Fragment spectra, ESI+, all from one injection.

{"spectrum_id": "F1", "precursor_mz": 695.3585, "charge": "1+", "moz": [481.2115, 244.0923, 515.2189, 692.3395, 215.1365, 693.3756, 482.2125, 693.3312, 384.1809, 216.0950, 357.1708, 438.2322, 684.3660, 300.1378, 380.1818, 614.3302, 679.2863, 437.1977, 692.2783, 451.2241, 424.2586, 528.2879], "rel": [1.00, 0.33, 0.30, 0.27, 0.22, 0.21, 0.21, 0.19, 0.17, 0.15, 0.14, 0.13, 0.13, 0.12, 0.12, 0.12, 0.12, 0.11, 0.11, 0.10, 0.10, 0.10], "assignment": ["C28H26FN6O+", "C15H12F2N+", "", "", "", "", "", "", "", "", "", "", "", "", "", "", "", "", "", "", "", ""]}
Annotation: Level 4: C39H44F2N8O2 | [M+H]+. RT = 3.2 min

{"spectrum_id": "F2", "precursor_mz": 478.2910, "charge": "1+", "moz": [337.2718, 339.2896, 338.2779, 306.2744, 340.2885, 135.1186, 420.1869, 137.0958, 93.0618, 97.1022, 91.0525, 149.1319, 308.2906, 263.2368, 399.2595, 139.1043, 155.1129, 336.2723, 220.0756, 168.0933, 394.2946, 125.0943], "rel": [1.00, 0.37, 0.25, 0.25, 0.21, 0.16, 0.14, 0.14, 0.14, 0.14, 0.12, 0.11, 0.10, 0.10, 0.10, 0.09, 0.09, 0.08, 0.08, 0.08, 0.08, 0.08], "assignment": ["C21H37O3+ loss of C2H8NO4P", "C21H39O3+ loss of C2H6NO4P", "", "", "", "", "", "C9H13O+", "", "", "", "C11H17+", "", "C18H31O+", "", "", "", "", "", "", "C23H40NO4+ loss of H5O3P", ""]}
Annotation: Ion formula C23H45NO7P+; adduct and structure open. Class: Glycerophospholipids. (p = 0.95). RT = 6.2 min

{"spectrum_id": "F3", "precursor_mz": 450.4287, "charge": "1+", "moz": [368.3518, 311.2941, 369.3521, 102.0889, 370.3595, 312.3023, 151.1057, 97.0991, 169.0805, 108.0923, 109.1030, 239.0914], "rel": [1.00, 0.74, 0.32, 0.26, 0.07, 0.05, 0.05, 0.05, 0.05, 0.05, 0.04, 0.04], "assignment": ["C23H46NO2+ loss of C6H10", "C20H39O2+ loss of C9H17N", "C27H45+ loss of C2H11NO2", "", "", "", "", "", "", "", "", ""]}
Annotation: Ion formula C29H56NO2+; adduct and structure open. (p = 0.97). RT = 9.9 min

{"spectrum_id": "F4", "precursor_mz": 646.6113, "charge": "1+", "moz": [264.2669, 262.2520, 265.2713, 282.2842, 628.6075, 252.2628, 263.2558, 644.5410, 629.6093, 643.6230, 250.2545, 280.2613, 309.2778, 266.2760, 281.0971, 295.2556, 337.2778, 271.1173], "rel": [1.00, 0.41, 0.18, 0.16, 0.12, 0.11, 0.10, 0.10, 0.09, 0.07, 0.07, 0.07, 0.06, 0.05, 0.05, 0.04, 0.04, 0.04], "assignment": ["C18H34N+", "C18H32N+", "", "", "", "", "", "", "", "", "", "", "C20H37O2+", "", "", "", "", ""]}
Annotation: Ion C42H80NO3+, likely [M+H]+ of C42H79NO3; structure open. Class: Sphingolipids. (p = 0.99). RT = 11.5 min

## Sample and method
Species: Homo sapiens
Mass spectrometer: maXis
Extract: ethyl acetate and methanol
Material: sputum
Clinical group: cystic fibrosis
Method: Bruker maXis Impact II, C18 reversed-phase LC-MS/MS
Data set: Longitudinal CF Sputum Samples
Keywords: Cystic Fibrosis
